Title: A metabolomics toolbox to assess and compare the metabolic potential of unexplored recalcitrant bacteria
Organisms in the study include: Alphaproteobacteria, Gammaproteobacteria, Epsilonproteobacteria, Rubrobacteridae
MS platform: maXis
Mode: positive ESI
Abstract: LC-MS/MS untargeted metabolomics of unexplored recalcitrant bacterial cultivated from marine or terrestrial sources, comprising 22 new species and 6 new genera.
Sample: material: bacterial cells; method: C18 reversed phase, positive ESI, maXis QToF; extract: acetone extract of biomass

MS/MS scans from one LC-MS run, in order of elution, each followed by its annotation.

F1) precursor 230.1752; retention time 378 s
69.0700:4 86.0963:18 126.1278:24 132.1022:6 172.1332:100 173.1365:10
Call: C12H24NO3+; most likely C12H23NO3 as [M+H]+. No structure assigned. Class: Carboxylic acids and derivatives.
Candidates for C12H23NO3 [M+H]+, with the chance of each: 4-methyl-2-[(2-methyl-4-oxopentan-2-yl)amino]pentanoic acid, CC(=O)CC(C)(C)NC(CC(C)C)C(=O)O (8%); CCC(C)C(NC(C)(C)CC(C)=O)C(=O)O (in silico) (5%); something else (87%)
Peak formulas, by exact mass: 172.1332 C9H18NO2+ (C3H6O lost); 132.1022 C6H14NO2+ (C6H10O lost); 126.1278 C8H16N+; 86.0963 C5H12N+

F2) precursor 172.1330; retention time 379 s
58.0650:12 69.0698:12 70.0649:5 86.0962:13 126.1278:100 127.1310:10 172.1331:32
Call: The ion is C9H18NO2+. Class: Carboxylic acids and derivatives.
Peak formulas, by exact mass: 172.1331 precursor; 126.1278 C8H16N+ (CH2O2 lost); 86.0962 C5H12N+ (C4H6O2 lost); 70.0649 C4H8N+; 69.0698 C5H9+; 58.0650 C3H8N+

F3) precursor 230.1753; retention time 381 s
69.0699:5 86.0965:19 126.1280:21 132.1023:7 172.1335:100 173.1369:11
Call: C12H24NO3+; most likely C12H23NO3 as [M+H]+. No structure assigned. Class: Carboxylic acids and derivatives.
Candidates for C12H23NO3 [M+H]+, with the chance of each: 4-methyl-2-[(2-methyl-4-oxopentan-2-yl)amino]pentanoic acid, CC(=O)CC(C)(C)NC(CC(C)C)C(=O)O (8%); CCC(C)C(NC(C)(C)CC(C)=O)C(=O)O (in silico) (5%); something else (87%)
Peak formulas, by exact mass: 172.1335 C9H18NO2+ (C3H6O lost); 132.1023 C6H14NO2+ (C6H10O lost); 126.1280 C8H16N+; 86.0965 C5H12N+; 69.0699 C5H9+

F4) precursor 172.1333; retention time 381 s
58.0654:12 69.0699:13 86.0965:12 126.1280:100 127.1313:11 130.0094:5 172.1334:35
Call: C9H18NO2+; most likely C9H17NO2 as [M+H]+. No structure assigned. Class: Carboxylic acids and derivatives.
Candidates for C9H17NO2 [M+H]+, with the chance of each: 2-(cyclopropylamino)-4-methylpentanoic acid, CC(C)CC(NC1CC1)C(=O)O (7%); 4-methyl-2-(prop-2-enylamino)pentanoic acid, C=CCNC(CC(C)C)C(=O)O (7%); 3-methyl-2-(prop-2-enylamino)pentanoic acid, C=CCNC(C(=O)O)C(C)CC (6%); 2-(cyclopropylamino)-3-methylpentanoic acid, CCC(C)C(NC1CC1)C(=O)O (5%); something else (75%)
Peak formulas, by exact mass: 172.1334 precursor; 126.1280 C8H16N+ (CH2O2 lost); 86.0965 C5H12N+ (C4H6O2 lost); 69.0699 C5H9+; 58.0654 C3H8N+

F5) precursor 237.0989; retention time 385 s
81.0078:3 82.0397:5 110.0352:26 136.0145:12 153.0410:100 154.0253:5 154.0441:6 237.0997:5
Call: C10H13N4O3+; most likely C10H12N4O3 as [M+H]+. No structure assigned. Class: Imidazopyrimidines.
Peak formulas, by exact mass: 237.0997 precursor; 154.0253 C5H4N3O3+ (C5H9N lost); 153.0410 C5H5N4O2+ (C5H8O lost); 110.0352 C4H4N3O+; 82.0397 C3H4N3+

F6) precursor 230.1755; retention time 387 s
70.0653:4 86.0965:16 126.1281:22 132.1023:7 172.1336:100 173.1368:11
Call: C12H24NO3+; most likely C12H23NO3 as [M+H]+. No structure assigned. Class: Carboxylic acids and derivatives.
Candidates for C12H23NO3 [M+H]+, with the chance of each: 4-methyl-2-[(2-methyl-4-oxopentan-2-yl)amino]pentanoic acid, CC(=O)CC(C)(C)NC(CC(C)C)C(=O)O (8%); CCC(C)C(NC(C)(C)CC(C)=O)C(=O)O (in silico) (5%); something else (87%)
Peak formulas, by exact mass: 172.1336 C9H18NO2+ (C3H6O lost); 132.1023 C6H14NO2+ (C6H10O lost); 126.1281 C8H16N+; 86.0965 C5H12N+; 70.0653 C4H8N+

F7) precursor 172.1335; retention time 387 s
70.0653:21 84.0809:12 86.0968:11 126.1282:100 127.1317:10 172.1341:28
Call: C9H18NO2+; most likely C9H17NO2 as [M+H]+. No structure assigned. Class: Carboxylic acids and derivatives.
Candidates for C9H17NO2 [M+H]+, with the chance of each: 2-(cyclopropylamino)-4-methylpentanoic acid, CC(C)CC(NC1CC1)C(=O)O (7%); 4-methyl-2-(prop-2-enylamino)pentanoic acid, C=CCNC(CC(C)C)C(=O)O (7%); 3-methyl-2-(prop-2-enylamino)pentanoic acid, C=CCNC(C(=O)O)C(C)CC (6%); 2-(cyclopropylamino)-3-methylpentanoic acid, CCC(C)C(NC1CC1)C(=O)O (5%); something else (75%)
Peak formulas, by exact mass: 172.1341 precursor; 126.1282 C8H16N+ (CH2O2 lost); 86.0968 C5H12N+ (C4H6O2 lost); 84.0809 C5H10N+ (C4H8O2 lost); 70.0653 C4H8N+

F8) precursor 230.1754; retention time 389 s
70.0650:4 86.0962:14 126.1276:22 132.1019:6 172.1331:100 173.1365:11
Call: C12H24NO3+; most likely C12H23NO3 as [M+H]+. No structure assigned. Class: Carboxylic acids and derivatives.
Candidates for C12H23NO3 [M+H]+, with the chance of each: 4-methyl-2-[(2-methyl-4-oxopentan-2-yl)amino]pentanoic acid, CC(=O)CC(C)(C)NC(CC(C)C)C(=O)O (8%); CCC(C)C(NC(C)(C)CC(C)=O)C(=O)O (in silico) (5%); something else (87%)
Peak formulas, by exact mass: 172.1331 C9H18NO2+ (C3H6O lost); 132.1019 C6H14NO2+ (C6H10O lost); 126.1276 C8H16N+; 86.0962 C5H12N+; 70.0650 C4H8N+

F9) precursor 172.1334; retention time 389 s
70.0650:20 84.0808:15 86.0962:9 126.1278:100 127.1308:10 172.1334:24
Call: C9H18NO2+; most likely C9H17NO2 as [M+H]+. No structure assigned.
Candidates for C9H17NO2 [M+H]+, with the chance of each: 2-(cyclopropylamino)-4-methylpentanoic acid, CC(C)CC(NC1CC1)C(=O)O (7%); 4-methyl-2-(prop-2-enylamino)pentanoic acid, C=CCNC(CC(C)C)C(=O)O (7%); 3-methyl-2-(prop-2-enylamino)pentanoic acid, C=CCNC(C(=O)O)C(C)CC (6%); 2-(cyclopropylamino)-3-methylpentanoic acid, CCC(C)C(NC1CC1)C(=O)O (5%); something else (75%)
Peak formulas, by exact mass: 172.1334 precursor; 126.1278 C8H16N+ (CH2O2 lost); 86.0962 C5H12N+ (C4H6O2 lost); 84.0808 C5H10N+ (C4H8O2 lost); 70.0650 C4H8N+

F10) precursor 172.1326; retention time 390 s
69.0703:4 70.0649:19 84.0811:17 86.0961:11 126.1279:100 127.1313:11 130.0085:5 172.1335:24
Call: C9H18NO2+; most likely C9H17NO2 as [M+H]+. No structure assigned. Class: Carboxylic acids and derivatives.
Candidates for C9H17NO2 [M+H]+, with the chance of each: 2-(cyclopropylamino)-4-methylpentanoic acid, CC(C)CC(NC1CC1)C(=O)O (7%); 4-methyl-2-(prop-2-enylamino)pentanoic acid, C=CCNC(CC(C)C)C(=O)O (7%); 3-methyl-2-(prop-2-enylamino)pentanoic acid, C=CCNC(C(=O)O)C(C)CC (6%); 2-(cyclopropylamino)-3-methylpentanoic acid, CCC(C)C(NC1CC1)C(=O)O (5%); something else (75%)
Peak formulas, by exact mass: 172.1335 precursor; 126.1279 C8H16N+ (CH2O2 lost); 86.0961 C5H12N+ (C4H6O2 lost); 84.0811 C5H10N+ (C4H8O2 lost); 70.0649 C4H8N+; 69.0703 C5H9+

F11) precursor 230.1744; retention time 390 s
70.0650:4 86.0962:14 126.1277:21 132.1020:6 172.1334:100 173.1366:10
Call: C12H24NO3+; most likely C12H23NO3 as [M+H]+. No structure assigned. Class: Carboxylic acids and derivatives.
Candidates for C12H23NO3 [M+H]+, with the chance of each: 4-methyl-2-[(2-methyl-4-oxopentan-2-yl)amino]pentanoic acid, CC(=O)CC(C)(C)NC(CC(C)C)C(=O)O (8%); CCC(C)C(NC(C)(C)CC(C)=O)C(=O)O (in silico) (5%); something else (87%)
Peak formulas, by exact mass: 172.1334 C9H18NO2+ (C3H6O lost); 132.1020 C6H14NO2+ (C6H10O lost); 126.1277 C8H16N+; 86.0962 C5H12N+

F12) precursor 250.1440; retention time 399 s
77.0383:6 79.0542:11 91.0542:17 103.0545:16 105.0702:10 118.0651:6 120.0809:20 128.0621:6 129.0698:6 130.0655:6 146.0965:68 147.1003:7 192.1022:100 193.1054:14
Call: The ion is C14H20NO3+. Class: Carboxylic acids and derivatives.
Peak formulas, by exact mass: 192.1022 C11H14NO2+ (C3H6O lost); 146.0965 C10H12N+; 130.0655 C9H8N+; 129.0698 C10H9+; 120.0809 C8H10N+; 118.0651 C8H8N+; 105.0702 C8H9+; 103.0545 C8H7+; 91.0542 C7H7+; 79.0542 C6H7+; 77.0383 C6H5+

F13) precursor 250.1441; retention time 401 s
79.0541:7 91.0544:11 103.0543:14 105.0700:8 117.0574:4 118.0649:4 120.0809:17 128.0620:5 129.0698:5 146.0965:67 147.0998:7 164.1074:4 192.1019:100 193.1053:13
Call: The ion is C14H20NO3+. Class: Carboxylic acids and derivatives.
Peak formulas, by exact mass: 192.1019 C11H14NO2+ (C3H6O lost); 146.0965 C10H12N+; 129.0698 C10H9+; 120.0809 C8H10N+; 118.0649 C8H8N+; 105.0700 C8H9+; 103.0543 C8H7+; 91.0544 C7H7+; 79.0541 C6H7+

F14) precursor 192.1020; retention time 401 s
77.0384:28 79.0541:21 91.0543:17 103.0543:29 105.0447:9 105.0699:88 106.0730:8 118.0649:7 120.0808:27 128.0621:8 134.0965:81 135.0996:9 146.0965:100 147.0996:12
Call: The ion is C11H14NO2+.
Peak formulas, by exact mass: 146.0965 C10H12N+ (CH2O2 lost); 134.0965 C9H12N+ (C2H2O2 lost); 120.0808 C8H10N+ (C3H4O2 lost); 118.0649 C8H8N+ (C3H6O2 lost); 105.0699 C8H9+ (C3H5NO2 lost); 103.0543 C8H7+ (C3H7NO2 lost); 91.0543 C7H7+; 79.0541 C6H7+; 77.0384 C6H5+

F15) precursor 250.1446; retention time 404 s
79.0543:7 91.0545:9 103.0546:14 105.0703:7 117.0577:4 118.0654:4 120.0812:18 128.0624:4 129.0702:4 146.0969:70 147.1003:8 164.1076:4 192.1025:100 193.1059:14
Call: The ion is C14H20NO3+. Class: Carboxylic acids and derivatives.
Peak formulas, by exact mass: 192.1025 C11H14NO2+ (C3H6O lost); 164.1076 C10H14NO+ (C4H6O2 lost); 146.0969 C10H12N+; 129.0702 C10H9+; 120.0812 C8H10N+; 118.0654 C8H8N+; 105.0703 C8H9+; 103.0546 C8H7+; 91.0545 C7H7+; 79.0543 C6H7+

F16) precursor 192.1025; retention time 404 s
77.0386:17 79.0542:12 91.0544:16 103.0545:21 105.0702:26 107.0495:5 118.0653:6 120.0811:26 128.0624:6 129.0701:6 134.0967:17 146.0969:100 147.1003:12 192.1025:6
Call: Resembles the [M+H]+ spectrum of 2-Hydroxy-N-phenylpropanamide (CC(O)C(=O)Nc1ccccc1, m/z 166.0863); the precursor differs by +C2H2. Ion C11H14NO2+, neutral C11H13NO2. The formula is firmer than the structure. Co-elutes with F13, which gives this ion as a fragment: possibly formed in the source.
Peak formulas, by exact mass: 192.1025 precursor; 146.0969 C10H12N+ (CH2O2 lost); 129.0701 C10H9+ (CH5NO2 lost); 120.0811 C8H10N+ (C3H4O2 lost); 118.0653 C8H8N+ (C3H6O2 lost); 105.0702 C8H9+ (C3H5NO2 lost); 103.0545 C8H7+ (C3H7NO2 lost); 91.0544 C7H7+; 79.0542 C6H7+; 77.0386 C6H5+

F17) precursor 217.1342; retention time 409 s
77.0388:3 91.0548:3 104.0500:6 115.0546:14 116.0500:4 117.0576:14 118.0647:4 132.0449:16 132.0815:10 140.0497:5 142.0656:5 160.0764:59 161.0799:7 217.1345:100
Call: C13H17N2O+; most likely C13H16N2O as [M+H]+. No structure assigned.
Candidates for C13H16N2O [M+H]+, with the chance of each: 2'-ethylspiro[1H-indole-3,3'-pyrrolidine]-2-one, CCC1NCCC12C(=O)Nc1ccccc12 (5%); CC1N(C)CCC12C(=O)Nc1ccccc12 (in silico) (4%); 2',2'-dimethylspiro[1H-indole-3,3'-pyrrolidine]-2-one, CC1(C)NCCC12C(=O)Nc1ccccc12 (4%); 1'-ethylspiro[1H-indole-3,3'-pyrrolidine]-2-one, CCN1CCC2(C1)C(=O)Nc1ccccc12 (3%); something else (84%)
Peak formulas, by exact mass: 217.1345 precursor; 160.0764 C10H10NO+ (C3H7N lost); 142.0656 C10H8N+ (C3H9NO lost); 140.0497 C10H6N+ (C3H11NO lost); 132.0815 C9H10N+ (C4H7NO lost); 132.0449 C8H6NO+ (C5H11N lost); 118.0647 C8H8N+ (C5H9NO lost); 116.0500 C8H6N+; 115.0546 C9H7+; 104.0500 C7H6N+; 91.0548 C7H7+; 77.0388 C6H5+

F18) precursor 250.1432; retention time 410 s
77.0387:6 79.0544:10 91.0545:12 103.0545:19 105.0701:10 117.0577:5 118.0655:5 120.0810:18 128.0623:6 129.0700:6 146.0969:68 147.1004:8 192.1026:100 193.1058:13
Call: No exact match. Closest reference: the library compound, CC(Cc1ccccc1)NC(CC(=O)O)C(=O)O ([M+H]+ 252.1230), shifted by -1.9793 (+CH2 -O). That gives C14H19NO3 ([M+H]+). The link is tentative.
Peak formulas, by exact mass: 192.1026 C11H14NO2+ (C3H6O lost); 146.0969 C10H12N+; 129.0700 C10H9+; 120.0810 C8H10N+; 118.0655 C8H8N+; 105.0701 C8H9+; 91.0545 C7H7+

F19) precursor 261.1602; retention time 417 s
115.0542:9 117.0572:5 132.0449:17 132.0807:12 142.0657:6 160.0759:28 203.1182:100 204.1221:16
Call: C15H21N2O2+; most likely C15H20N2O2 as [M+H]+. No structure assigned.
Candidates for C15H20N2O2 [M+H]+, with the chance of each: CC(=O)CC(C)NCCc1c[nH]c2ccc(O)cc12 (49%); 5-[2-[methyl(3-oxobutyl)amino]ethyl]-1,3-dihydroindol-2-one, CC(=O)CCN(C)CCc1ccc2c(c1)CC(=O)N2 (8%); CC(=O)CCN1CC2CC(C1)c1cccc(=O)n1C2 (5%); something else (38%)
Peak formulas, by exact mass: 203.1182 C12H15N2O+ (C3H6O lost); 160.0759 C10H10NO+; 142.0657 C10H8N+; 132.0807 C9H10N+; 132.0449 C8H6NO+; 115.0542 C9H7+

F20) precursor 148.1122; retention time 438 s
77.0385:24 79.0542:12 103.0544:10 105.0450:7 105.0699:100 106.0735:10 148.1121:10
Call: The ion is C10H14N+. May be an in-source fragment.
Peak formulas, by exact mass: 148.1121 precursor; 105.0699 C8H9+ (C2H5N lost); 103.0544 C8H7+ (C2H7N lost); 79.0542 C6H7+ (C4H7N lost); 77.0385 C6H5+ (C4H9N lost)

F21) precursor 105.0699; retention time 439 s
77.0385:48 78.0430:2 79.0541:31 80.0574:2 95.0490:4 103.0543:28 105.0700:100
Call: The ion is C8H9+.
Peak formulas, by exact mass: 105.0700 precursor; 79.0541 C6H7+ (C2H2 lost); 77.0385 C6H5+ (C2H4 lost)

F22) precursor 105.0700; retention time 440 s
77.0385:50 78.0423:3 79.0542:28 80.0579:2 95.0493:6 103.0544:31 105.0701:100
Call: The ion is C8H9+.
Peak formulas, by exact mass: 105.0701 precursor; 79.0542 C6H7+ (C2H2 lost); 77.0385 C6H5+ (C2H4 lost)

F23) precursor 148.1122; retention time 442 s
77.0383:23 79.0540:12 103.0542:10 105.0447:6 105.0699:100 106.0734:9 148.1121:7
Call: The ion is C10H14N+.
Peak formulas, by exact mass: 148.1121 precursor; 105.0699 C8H9+ (C2H5N lost); 103.0542 C8H7+ (C2H7N lost); 79.0540 C6H7+ (C4H7N lost); 77.0383 C6H5+ (C4H9N lost)

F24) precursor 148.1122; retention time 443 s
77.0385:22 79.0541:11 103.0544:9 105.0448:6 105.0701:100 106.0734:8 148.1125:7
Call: The ion is C10H14N+. May be an in-source fragment.
Peak formulas, by exact mass: 148.1125 precursor; 105.0701 C8H9+ (C2H5N lost); 103.0544 C8H7+ (C2H7N lost); 79.0541 C6H7+ (C4H7N lost); 77.0385 C6H5+ (C4H9N lost)

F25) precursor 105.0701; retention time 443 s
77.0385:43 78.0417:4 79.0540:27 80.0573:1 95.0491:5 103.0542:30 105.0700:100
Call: The ion is C8H9+. May be an in-source fragment.
Peak formulas, by exact mass: 105.0700 precursor; 79.0540 C6H7+ (C2H2 lost); 77.0385 C6H5+ (C2H4 lost)

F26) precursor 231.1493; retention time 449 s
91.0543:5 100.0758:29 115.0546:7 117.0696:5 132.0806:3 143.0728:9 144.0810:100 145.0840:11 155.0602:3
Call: C14H19N2O+; most likely C14H18N2O as [M+H]+. No structure assigned. Class: Indoles and derivatives.
Candidates for C14H18N2O [M+H]+, with the chance of each: N-[2-(1H-indol-3-yl)ethyl]-2-methylpropanamide, CC(C)C(=O)NCCc1c[nH]c2ccccc12 (7%); tryptamine-C4:0, CCCC(=O)NCCc1c[nH]c2ccccc12 (6%); something else (87%)
Peak formulas, by exact mass: 144.0810 C10H10N+ (C4H9NO lost); 117.0696 C9H9+; 115.0546 C9H7+; 100.0758 C5H10NO+; 91.0543 C7H7+

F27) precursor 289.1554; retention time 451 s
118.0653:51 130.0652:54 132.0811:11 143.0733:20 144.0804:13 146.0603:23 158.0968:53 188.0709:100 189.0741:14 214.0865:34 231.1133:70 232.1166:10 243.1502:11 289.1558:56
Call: C16H20N2O3, [M+H]+: CC(=O)CC(C)NC(Cc1c[nH]c2ccccc12)C(=O)O or an isomer (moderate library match).
Peak formulas, by exact mass: 289.1558 precursor; 243.1502 C15H19N2O+ (CH2O2 lost); 231.1133 C13H15N2O2+ (C3H6O lost); 214.0865 C13H12NO2+ (C3H9NO lost); 188.0709 C11H10NO2+; 158.0968 C11H12N+; 146.0603 C9H8NO+; 144.0804 C10H10N+; 132.0811 C9H10N+; 130.0652 C9H8N+; 118.0653 C8H8N+

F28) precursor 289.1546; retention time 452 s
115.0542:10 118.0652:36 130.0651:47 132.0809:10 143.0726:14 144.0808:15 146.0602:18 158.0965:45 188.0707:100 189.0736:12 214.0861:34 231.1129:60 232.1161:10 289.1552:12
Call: [M+H]+ of C16H20N2O3; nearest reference CC(=O)CC(C)NC(Cc1c[nH]c2ccccc12)C(=O)O, or a close isomer.
Peak formulas, by exact mass: 289.1552 precursor; 231.1129 C13H15N2O2+ (C3H6O lost); 214.0861 C13H12NO2+ (C3H9NO lost); 188.0707 C11H10NO2+; 158.0965 C11H12N+; 146.0602 C9H8NO+; 144.0808 C10H10N+; 132.0809 C9H10N+; 130.0651 C9H8N+; 118.0652 C8H8N+

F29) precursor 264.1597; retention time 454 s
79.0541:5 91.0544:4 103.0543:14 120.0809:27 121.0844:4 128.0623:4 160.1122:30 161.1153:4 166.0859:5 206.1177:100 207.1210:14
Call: C15H22NO3+; most likely C15H21NO3 as [M+H]+. No structure assigned. Class: Carboxylic acids and derivatives.
Candidates for C15H21NO3 [M+H]+, with the chance of each: CC(=O)CC(C)(C)NC(Cc1ccccc1)C(=O)O (in silico) (11%); something else (89%)
Peak formulas, by exact mass: 206.1177 C12H16NO2+ (C3H6O lost); 166.0859 C9H12NO2+ (C6H10O lost); 160.1122 C11H14N+; 120.0809 C8H10N+; 103.0543 C8H7+; 91.0544 C7H7+; 79.0541 C6H7+

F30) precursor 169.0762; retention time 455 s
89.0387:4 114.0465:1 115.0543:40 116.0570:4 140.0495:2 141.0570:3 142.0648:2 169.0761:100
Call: [M+H]+ of Norharman (C11H8N2); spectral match. c1ccc2c(c1)[nH]c1cnccc12. Compound class: Organoheterocyclic compounds / Indoles and derivatives.
Peak formulas, by exact mass: 169.0761 precursor; 142.0648 C10H8N+ (HCN lost); 140.0495 C10H6N+ (CH3N lost); 115.0543 C9H7+ (C2H2N2 lost)

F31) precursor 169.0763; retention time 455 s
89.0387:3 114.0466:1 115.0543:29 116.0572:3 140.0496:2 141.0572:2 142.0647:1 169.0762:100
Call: [M+H]+ of Norharman (C11H8N2); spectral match. c1ccc2c(c1)[nH]c1cnccc12.
Peak formulas, by exact mass: 169.0762 precursor; 142.0647 C10H8N+ (HCN lost); 140.0496 C10H6N+ (CH3N lost); 115.0543 C9H7+ (C2H2N2 lost)

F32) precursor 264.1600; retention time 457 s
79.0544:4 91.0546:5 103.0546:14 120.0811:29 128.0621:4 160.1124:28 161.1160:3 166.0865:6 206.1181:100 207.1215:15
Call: C15H22NO3+; most likely C15H21NO3 as [M+H]+. No structure assigned. Class: Carboxylic acids and derivatives.
Candidates for C15H21NO3 [M+H]+, with the chance of each: CC(=O)CC(C)(C)NC(Cc1ccccc1)C(=O)O (in silico) (11%); something else (89%)
Peak formulas, by exact mass: 206.1181 C12H16NO2+ (C3H6O lost); 166.0865 C9H12NO2+ (C6H10O lost); 160.1124 C11H14N+; 120.0811 C8H10N+; 103.0546 C8H7+; 91.0546 C7H7+; 79.0544 C6H7+

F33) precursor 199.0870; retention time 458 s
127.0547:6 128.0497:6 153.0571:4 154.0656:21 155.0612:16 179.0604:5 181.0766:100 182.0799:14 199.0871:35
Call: C12H11N2O+; most likely C12H10N2O as [M+H]+. No structure assigned.
Candidates for C12H10N2O [M+H]+, with the chance of each: OCc1nccc2c1[nH]c1ccccc12 (19%); 9H-pyrido[3,4-b]indol-3-ylmethanol, OCc1cc2c(cn1)[nH]c1ccccc12 (12%); something else (69%)
Peak formulas, by exact mass: 199.0871 precursor; 181.0766 C12H9N2+ (H2O lost); 155.0612 C10H7N2+ (C2H4O lost); 154.0656 C11H8N+ (CH3NO lost); 128.0497 C9H6N+ (C3H5NO lost); 127.0547 C10H7+ (C2H4N2O lost)
